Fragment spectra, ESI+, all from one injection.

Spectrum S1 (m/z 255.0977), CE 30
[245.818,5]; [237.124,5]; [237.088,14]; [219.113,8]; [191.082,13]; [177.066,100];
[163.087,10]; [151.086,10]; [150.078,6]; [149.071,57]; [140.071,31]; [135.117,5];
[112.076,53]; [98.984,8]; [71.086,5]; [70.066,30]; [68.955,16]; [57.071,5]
The ion is C11H15N2O5+. Confidence 0.99. Retention time: 4.8 min.
Peaks: m/z 237.088 C11H13N2O4+ (loss of H2O); m/z 191.082 C10H11N2O2+ (loss of CH2O2 + H2O); m/z 177.066 C9H9N2O2+ (loss of C2H6O3); m/z 163.087 C9H11N2O+ (loss of C2H4O4); m/z 151.086 C8H11N2O+; m/z 149.071 C8H9N2O+; m/z 140.071 C7H10NO2+; m/z 135.117 C10H15+; m/z 112.076 C6H10NO+; m/z 71.086 C5H11+; m/z 70.066 C4H8N+; m/z 57.071 C4H9+

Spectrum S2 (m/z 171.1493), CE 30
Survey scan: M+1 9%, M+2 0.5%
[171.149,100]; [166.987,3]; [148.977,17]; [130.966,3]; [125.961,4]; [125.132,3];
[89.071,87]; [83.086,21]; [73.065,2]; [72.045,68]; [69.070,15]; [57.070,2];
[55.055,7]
C9H19N2O+; most likely C9H18N2O as [M+H]+. No structure assigned. Confidence 0.89. Retention time: 4.8 min.
Peaks: m/z 171.149 precursor; m/z 89.071 C3H9N2O+ (loss of C6H10); m/z 83.086 C6H11+ (loss of C3H8N2O); m/z 72.045 C3H6NO+ (loss of C6H13N); m/z 69.070 C5H9+; m/z 55.055 C4H7+
Candidates for C9H18N2O [M+H]+, with the chance of each: 3-Cyclohexyl-1,1-dimethylurea, CN(C)C(=O)NC1CCCCC1 28%; none of these 72%

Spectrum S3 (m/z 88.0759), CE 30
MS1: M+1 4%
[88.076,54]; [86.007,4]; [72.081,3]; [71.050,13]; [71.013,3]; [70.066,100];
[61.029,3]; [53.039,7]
C4H10NO+; most likely C4H9NO as [M+H]+. No structure assigned. Confidence 0.94. Retention time: 4.8 min.
Peaks: m/z 88.076 precursor; m/z 71.050 C4H7O+ (loss of NH3); m/z 70.066 C4H8N+ (loss of H2O); m/z 53.039 C4H5+ (loss of H2O + NH3)
Candidates for C4H9NO [M+H]+, with the chance of each: 3-iminobutan-2-ol, CC(=N)C(C)O 13%; 4-iminobutan-2-ol, CC(O)CC=N 8%; 4-iminobutan-1-ol, N=CCCCO 5%; none of these 74%

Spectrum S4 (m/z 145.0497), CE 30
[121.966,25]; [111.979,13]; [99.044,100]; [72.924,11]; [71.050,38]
The ion is C6H9O4+. Confidence 1.00. Retention time: 4.9 min.
Peaks: m/z 99.044 C5H7O2+ (loss of CH2O2); m/z 71.050 C4H7O+ (loss of C2H2O3)

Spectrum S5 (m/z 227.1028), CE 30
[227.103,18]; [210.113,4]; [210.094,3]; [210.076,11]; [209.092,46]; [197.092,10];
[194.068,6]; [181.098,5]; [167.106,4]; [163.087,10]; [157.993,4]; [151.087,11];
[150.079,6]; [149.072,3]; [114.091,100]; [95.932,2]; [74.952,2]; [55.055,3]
C10H15N2O4+; most likely C10H14N2O4 as [M+H]+. No structure assigned. Confidence 0.93. Retention time: 5.0 min.
Peaks: m/z 227.103 precursor; m/z 210.076 C10H12NO4+ (loss of NH3); m/z 209.092 C10H13N2O3+ (loss of H2O); m/z 197.092 C9H13N2O3+ (loss of CH2O); m/z 181.098 C9H13N2O2+ (loss of CH2O2); m/z 163.087 C9H11N2O+ (loss of CH2O2 + H2O); m/z 151.087 C8H11N2O+ (loss of C2H4O3); m/z 114.091 C6H12NO+
Candidates for C10H14N2O4 [M+H]+, with the chance of each: 2,5-bis(2-hydroxyethylamino)cyclohexa-2,5-diene-1,4-dione, O=C1C=C(NCCO)C(=O)C=C1NCCO 13%; none of these 87%

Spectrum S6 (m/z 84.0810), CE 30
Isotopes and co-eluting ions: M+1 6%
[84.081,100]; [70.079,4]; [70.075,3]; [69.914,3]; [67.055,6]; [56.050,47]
The ion is C5H10N+. Confidence 0.98. Retention time: 5.1 min.
Peaks: m/z 84.081 precursor; m/z 67.055 C5H7+ (loss of NH3); m/z 56.050 C3H6N+ (loss of C2H4)
Candidates for C5H9N [M+H]+, with the chance of each: 2-ethylidenecyclopropan-1-amine, CC=C1CC1N 12%; 1,2,3,6-Tetrahydropyridine, C1=CCNCC1 7%; 2-Methylbutyronitrile, CCC(C)C#N 6%; none of these 75%

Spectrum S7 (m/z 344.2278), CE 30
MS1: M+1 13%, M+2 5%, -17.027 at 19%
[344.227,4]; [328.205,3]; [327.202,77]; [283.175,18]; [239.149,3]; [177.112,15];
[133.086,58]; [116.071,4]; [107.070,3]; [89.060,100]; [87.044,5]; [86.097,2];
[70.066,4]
Best structure, with high confidence: heptaethylene glycol, OCCOCCOCCOCCOCCOCCOCCO (C14H30O8, [M+NH4]+). Likely class: Organooxygen compounds. Confidence 0.95. Retention time: 5.1 min.
Peaks: m/z 344.227 precursor; m/z 327.202 C14H31O8+ (loss of NH3); m/z 283.175 C12H27O7+ (piece *OCCOCCOCCOCCOCCOCCO); m/z 177.112 C8H17O4+ (piece *CCOCCOCCOCCO); m/z 89.060 C4H9O2+ (piece *CCOCCO); m/z 87.044 C4H7O2+
Candidates for C14H30O8 [M+NH4]+, with the chance of each: heptaethylene glycol, OCCOCCOCCOCCOCCOCCOCCO 95%; none of these 5%

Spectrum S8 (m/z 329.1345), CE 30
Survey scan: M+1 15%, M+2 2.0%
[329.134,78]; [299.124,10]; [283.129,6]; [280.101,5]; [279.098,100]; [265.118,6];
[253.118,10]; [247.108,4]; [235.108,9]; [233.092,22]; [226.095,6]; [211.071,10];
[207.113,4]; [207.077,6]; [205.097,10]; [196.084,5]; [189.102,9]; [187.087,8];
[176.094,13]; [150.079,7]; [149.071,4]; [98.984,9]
C14H21N2O7+; most likely C14H20N2O7 as [M+H]+. No structure assigned. Likely class: Carboxylic acids and derivatives. Confidence 0.96. Retention time: 5.1 min.
Peaks: m/z 329.134 precursor; m/z 299.124 C13H19N2O6+ (loss of CH2O); m/z 283.129 C13H19N2O5+ (loss of CH2O2); m/z 279.098 C13H15N2O5+ (loss of CH6O2); m/z 265.118 C13H17N2O4+ (loss of CH2O2 + H2O); m/z 253.118 C12H17N2O4+ (loss of C2H4O3); m/z 247.108 C13H15N2O3+ (loss of CH6O4); m/z 235.108 C12H15N2O3+ (loss of C2H6O4); m/z 233.092 C12H13N2O3+ (loss of C2H8O4); m/z 211.071 C9H11N2O4+; m/z 207.113 C11H15N2O2+; m/z 207.077 C10H11N2O3+; m/z 205.097 C11H13N2O2+; m/z 189.102 C11H13N2O+; m/z 187.087 C11H11N2O+; m/z 176.094 C10H12N2O+•
Candidates for C14H20N2O7 [M+H]+, with the chance of each: CC=C(NC1=C(OC)C(=NCC(=O)O)CC(O)(CO)C1)C(=O)O 21%; COC1=C(NC(C(=O)O)C(C)O)C=C(CO)CC1=NCC(=O)O (in silico) 7%; none of these 72%

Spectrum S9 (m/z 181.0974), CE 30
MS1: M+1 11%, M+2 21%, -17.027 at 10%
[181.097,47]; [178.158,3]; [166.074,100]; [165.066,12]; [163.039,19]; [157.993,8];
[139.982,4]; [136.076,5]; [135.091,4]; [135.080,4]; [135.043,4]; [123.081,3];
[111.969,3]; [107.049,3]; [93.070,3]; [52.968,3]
The ion is C9H13N2O2+. Confidence 0.99. Retention time: 5.1 min.
Peaks: m/z 181.097 precursor; m/z 166.074 C8H10N2O2+•; m/z 165.066 C8H9N2O2+ (loss of CH4); m/z 136.076 C8H10NO+ (loss of CH3NO); m/z 135.091 C8H11N2+ (loss of CH2O2)

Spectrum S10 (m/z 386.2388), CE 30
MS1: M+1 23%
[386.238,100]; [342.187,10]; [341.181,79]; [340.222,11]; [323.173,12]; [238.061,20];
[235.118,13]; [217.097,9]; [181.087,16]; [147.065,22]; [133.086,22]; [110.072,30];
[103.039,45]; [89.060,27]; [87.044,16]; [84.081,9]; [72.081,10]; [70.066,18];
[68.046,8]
The ion is C16H36NO9+. Confidence 0.96. Retention time: 5.1 min.
Peaks: m/z 386.238 precursor; m/z 341.181 C14H29O9+ (loss of C2H7N); m/z 181.087 C10H13O3+; m/z 147.065 C6H11O4+; m/z 103.039 C4H7O3+; m/z 89.060 C4H9O2+; m/z 87.044 C4H7O2+

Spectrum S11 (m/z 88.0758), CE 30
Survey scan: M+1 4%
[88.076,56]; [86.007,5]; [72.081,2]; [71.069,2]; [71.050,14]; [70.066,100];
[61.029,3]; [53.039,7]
The ion is C4H10NO+. Possibly formed in the source. Confidence 1.00. Retention time: 5.1 min.
Peaks: m/z 88.076 precursor; m/z 71.050 C4H7O+ (loss of NH3); m/z 70.066 C4H8N+ (loss of H2O); m/z 53.039 C4H5+ (loss of H2O + NH3)

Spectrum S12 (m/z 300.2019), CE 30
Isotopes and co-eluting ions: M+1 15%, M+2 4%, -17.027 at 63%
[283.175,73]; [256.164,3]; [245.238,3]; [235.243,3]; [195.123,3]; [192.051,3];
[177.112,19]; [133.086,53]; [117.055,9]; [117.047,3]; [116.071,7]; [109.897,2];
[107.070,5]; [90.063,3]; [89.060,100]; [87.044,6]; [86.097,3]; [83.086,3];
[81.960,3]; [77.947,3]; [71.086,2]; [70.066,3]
Best structure, with high confidence: Hexaethylene glycol, OCCOCCOCCOCCOCCOCCO (C12H26O7, [M+NH4]+). Likely class: Organooxygen compounds. Confidence 0.92. Retention time: 5.2 min.
Peaks: m/z 283.175 C12H27O7+ (loss of NH3); m/z 117.055 C5H9O3+; m/z 107.070 C4H11O3+ (piece *OCCOCCO); m/z 89.060 C4H9O2+ (piece *CCOCCO); m/z 87.044 C4H7O2+
Candidates for C12H26O7 [M+NH4]+, with the chance of each: Hexaethylene glycol, OCCOCCOCCOCCOCCOCCO 92%; none of these 8%

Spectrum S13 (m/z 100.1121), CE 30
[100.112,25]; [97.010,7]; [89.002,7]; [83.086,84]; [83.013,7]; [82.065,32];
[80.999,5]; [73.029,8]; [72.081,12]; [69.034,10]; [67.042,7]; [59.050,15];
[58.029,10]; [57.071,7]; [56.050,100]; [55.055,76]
C6H14N+; most likely C6H13N as [M+H]+. No structure assigned. Confidence 0.98. Retention time: 5.2 min.
Peaks: m/z 100.112 precursor; m/z 83.086 C6H11+ (loss of NH3); m/z 72.081 C4H10N+ (loss of C2H4); m/z 57.071 C4H9+ (loss of C2H5N); m/z 56.050 C3H6N+ (loss of C3H8); m/z 55.055 C4H7+ (loss of C2H7N)
Candidates for C6H13N [M+H]+, with the chance of each: Cyclohexylamine, NC1CCCCC1 44%; none of these 56%

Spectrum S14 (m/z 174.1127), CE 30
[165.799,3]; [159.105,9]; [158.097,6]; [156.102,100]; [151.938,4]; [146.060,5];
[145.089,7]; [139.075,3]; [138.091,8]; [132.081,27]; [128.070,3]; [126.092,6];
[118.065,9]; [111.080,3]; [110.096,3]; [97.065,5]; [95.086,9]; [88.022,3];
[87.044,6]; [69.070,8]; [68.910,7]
C8H16NO3+; most likely C8H15NO3 as [M+H]+. No structure assigned. Confidence 0.91. Retention time: 5.2 min.
Peaks: m/z 156.102 C8H14NO2+ (loss of H2O); m/z 138.091 C8H12NO+ (loss of 2 H2O); m/z 126.092 C7H12NO+ (loss of CH4O2); m/z 97.065 C6H9O+ (loss of C2H7NO2); m/z 95.086 C7H11+ (loss of CH5NO3); m/z 87.044 C4H7O2+ (loss of C4H9NO); m/z 69.070 C5H9+

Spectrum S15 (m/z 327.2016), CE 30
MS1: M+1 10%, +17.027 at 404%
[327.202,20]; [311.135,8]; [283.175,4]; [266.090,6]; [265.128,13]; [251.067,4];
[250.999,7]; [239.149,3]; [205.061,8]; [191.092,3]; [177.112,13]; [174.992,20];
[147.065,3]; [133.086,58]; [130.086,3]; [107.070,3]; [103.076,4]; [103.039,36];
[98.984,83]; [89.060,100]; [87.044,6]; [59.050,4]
Best structure, with high confidence: heptaethylene glycol, OCCOCCOCCOCCOCCOCCOCCO (C14H30O8, [M+H]+). Likely class: Organooxygen compounds. Confidence 0.92. Retention time: 5.2 min.
Peaks: m/z 327.202 precursor; m/z 265.128 C11H21O7+ (loss of C3H10O); m/z 177.112 C8H17O4+ (piece *CCOCCOCCOCCO); m/z 103.076 C5H11O2+; m/z 103.039 C4H7O3+; m/z 89.060 C4H9O2+ (piece *CCOCCO); m/z 87.044 C4H7O2+
Candidates for C14H30O8 [M+H]+, with the chance of each: heptaethylene glycol, OCCOCCOCCOCCOCCOCCOCCO 92%; none of these 8%

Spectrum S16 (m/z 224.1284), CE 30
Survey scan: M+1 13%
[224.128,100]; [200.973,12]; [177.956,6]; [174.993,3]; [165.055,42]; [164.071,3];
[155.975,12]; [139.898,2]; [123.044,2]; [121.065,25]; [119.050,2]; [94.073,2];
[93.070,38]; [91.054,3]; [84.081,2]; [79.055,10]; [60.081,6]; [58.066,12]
The ion is C12H18NO3+. Confidence 1.00. Retention time: 5.3 min.
Peaks: m/z 224.128 precursor; m/z 165.055 C9H9O3+ (loss of C3H9N); m/z 164.071 C9H10NO2+ (loss of C3H8O); m/z 123.044 C7H7O2+; m/z 121.065 C8H9O+; m/z 119.050 C8H7O+; m/z 93.070 C7H9+; m/z 91.054 C7H7+; m/z 84.081 C5H10N+; m/z 79.055 C6H7+; m/z 60.081 C3H10N+; m/z 58.066 C3H8N+

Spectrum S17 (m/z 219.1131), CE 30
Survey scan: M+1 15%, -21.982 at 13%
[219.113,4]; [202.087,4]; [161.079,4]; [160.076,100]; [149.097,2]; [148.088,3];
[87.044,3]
The ion is C12H15N2O2+. Likely class: Indoles and derivatives. Confidence 1.00. Retention time: 5.3 min.
Peaks: m/z 219.113 precursor; m/z 160.076 C10H10NO+ (loss of C2H5NO)

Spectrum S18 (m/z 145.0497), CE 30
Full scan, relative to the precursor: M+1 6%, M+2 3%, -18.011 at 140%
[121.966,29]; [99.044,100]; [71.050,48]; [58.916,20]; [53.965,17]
The ion is C6H9O4+. Confidence 1.00. Retention time: 5.3 min.
Peaks: m/z 99.044 C5H7O2+ (loss of CH2O2); m/z 71.050 C4H7O+ (loss of C2H2O3)

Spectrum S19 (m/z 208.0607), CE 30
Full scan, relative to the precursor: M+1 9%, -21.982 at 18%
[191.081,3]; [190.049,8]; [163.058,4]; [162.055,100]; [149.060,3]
C10H10NO4+; most likely C10H9NO4 as [M+H]+. No structure assigned. Confidence 0.90. Retention time: 5.3 min.
Peaks: m/z 190.049 C10H8NO3+ (loss of H2O); m/z 162.055 C9H8NO2+ (loss of CH2O2)

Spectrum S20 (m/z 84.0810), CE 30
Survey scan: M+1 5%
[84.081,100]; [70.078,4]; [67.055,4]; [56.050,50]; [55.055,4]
The ion is C5H10N+. Confidence 1.00. Retention time: 5.3 min.
Peaks: m/z 84.081 precursor; m/z 67.055 C5H7+ (loss of NH3); m/z 56.050 C3H6N+ (loss of C2H4); m/z 55.055 C4H7+ (loss of CH3N)
Candidates, with the chance of each: Prolinol, OCC1CCCN1 as [M+H-H2O]+ 11%; piperidin-3-ol, OC1CCCNC1 as [M+H-H2O]+ 10%; Tetrahydropyridine, C1=CNCCC1 as [M+H]+ 5%; none of these 74%

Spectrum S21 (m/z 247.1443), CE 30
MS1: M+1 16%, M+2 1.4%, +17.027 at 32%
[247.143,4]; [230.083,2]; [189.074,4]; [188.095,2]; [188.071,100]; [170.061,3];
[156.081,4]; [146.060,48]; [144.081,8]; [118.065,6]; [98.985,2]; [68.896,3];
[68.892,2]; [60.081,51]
[M+H]+, C14H18N2O2, C[N+](C)(C)C(Cc1c[nH]c2ccccc12)C(=O)[O-], Hypaphorine [level 2]. (Carboxylic acids and derivatives). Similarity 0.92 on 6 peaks. Retention time: 5.3 min.
Peaks: m/z 247.143 precursor; m/z 188.071 C11H10NO2+ (loss of C3H9N); m/z 170.061 C11H8NO+ (loss of C3H11NO); m/z 146.060 C9H8NO+; m/z 144.081 C10H10N+; m/z 118.065 C8H8N+ (piece *c1c[nH]c2ccccc12); m/z 60.081 C3H10N+ protonated trimethylamine

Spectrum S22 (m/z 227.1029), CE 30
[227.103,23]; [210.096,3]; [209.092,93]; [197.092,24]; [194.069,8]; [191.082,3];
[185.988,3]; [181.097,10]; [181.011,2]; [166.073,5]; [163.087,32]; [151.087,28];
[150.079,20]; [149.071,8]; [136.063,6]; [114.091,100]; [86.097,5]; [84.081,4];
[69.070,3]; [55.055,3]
C10H15N2O4+; most likely C10H14N2O4 as [M+H]+. No structure assigned. Likely class: Carboxylic acids and derivatives. Confidence 0.95. Retention time: 5.4 min.
Peaks: m/z 227.103 precursor; m/z 209.092 C10H13N2O3+ (loss of H2O); m/z 197.092 C9H13N2O3+ (loss of CH2O); m/z 181.097 C9H13N2O2+ (loss of CH2O2); m/z 163.087 C9H11N2O+ (loss of CH2O2 + H2O); m/z 151.087 C8H11N2O+ (loss of C2H4O3); m/z 150.079 C8H10N2O+•; m/z 149.071 C8H9N2O+ (loss of C2H6O3); m/z 114.091 C6H12NO+; m/z 86.097 C5H12N+

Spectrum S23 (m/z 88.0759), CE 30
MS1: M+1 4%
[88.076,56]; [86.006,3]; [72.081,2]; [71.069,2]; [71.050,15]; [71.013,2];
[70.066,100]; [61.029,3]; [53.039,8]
C4H10NO+; most likely C4H9NO as [M+H]+. No structure assigned. Confidence 0.95. Retention time: 5.4 min.
Peaks: m/z 88.076 precursor; m/z 71.050 C4H7O+ (loss of NH3); m/z 70.066 C4H8N+ (loss of H2O); m/z 53.039 C4H5+ (loss of H2O + NH3)
Candidates for C4H9NO [M+H]+, with the chance of each: 3-iminobutan-2-ol, CC(=N)C(C)O 13%; 4-iminobutan-2-ol, CC(O)CC=N 8%; 4-iminobutan-1-ol, N=CCCCO 5%; none of these 74%

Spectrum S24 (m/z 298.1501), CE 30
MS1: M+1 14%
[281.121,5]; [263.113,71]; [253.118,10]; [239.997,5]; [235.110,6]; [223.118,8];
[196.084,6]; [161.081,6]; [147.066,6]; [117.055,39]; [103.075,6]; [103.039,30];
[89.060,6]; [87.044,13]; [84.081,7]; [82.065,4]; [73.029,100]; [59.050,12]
C11H24NO8+; most likely C11H20O8 as [M+NH4]+. No structure assigned. Likely class: Carboxylic acids and derivatives. Confidence 0.96. Retention time: 5.5 min.
Peaks: m/z 263.113 C11H19O7+ (loss of H2O + NH3); m/z 223.118 C9H19O6+ (loss of C2H5NO2); m/z 161.081 C7H13O4+; m/z 147.066 C6H11O4+; m/z 117.055 C5H9O3+; m/z 103.075 C5H11O2+; m/z 103.039 C4H7O3+; m/z 89.060 C4H9O2+; m/z 87.044 C4H7O2+; m/z 73.029 C3H5O2+; m/z 59.050 C3H7O+
Candidates for C11H20O8 [M+NH4]+, with the chance of each: O=COCCOCCOCCOCCOCC(=O)O (in silico) 19%; none of these 81%

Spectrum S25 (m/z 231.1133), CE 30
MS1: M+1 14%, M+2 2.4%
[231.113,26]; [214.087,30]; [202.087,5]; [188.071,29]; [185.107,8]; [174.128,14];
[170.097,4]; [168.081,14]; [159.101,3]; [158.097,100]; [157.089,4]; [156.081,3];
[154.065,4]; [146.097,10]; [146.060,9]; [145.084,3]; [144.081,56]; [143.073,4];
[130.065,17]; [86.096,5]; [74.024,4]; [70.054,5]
[M+H]+, C13H14N2O2, CC1NC(C(=O)O)Cc2c1[nH]c1ccccc21, Tetrahydroharman-3-carboxylic acid [level 2]. (Alkaloids and derivatives / Harmala alkaloids). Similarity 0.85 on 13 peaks. Retention time: 5.5 min.
Peaks: m/z 231.113 precursor; m/z 214.087 C13H12NO2+ (loss of NH3); m/z 188.071 C11H10NO2+ (loss of C2H5N); m/z 185.107 C12H13N2+ (loss of CH2O2); m/z 170.097 C12H12N+ (loss of CH3NO2); m/z 168.081 C12H10N+ (loss of CH5NO2); m/z 158.097 C11H12N+ (loss of C2H3NO2); m/z 154.065 C11H8N+ (loss of C2H7NO2); m/z 146.060 C9H8NO+ (loss of C4H7NO); m/z 144.081 C10H10N+ (loss of C3H5NO2); m/z 130.065 C9H8N+ indolylmethyl (quinolinium); m/z 74.024 C2H4NO2+

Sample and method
MS platform: Thermo Scientific Q Exactive Plus
MassIVE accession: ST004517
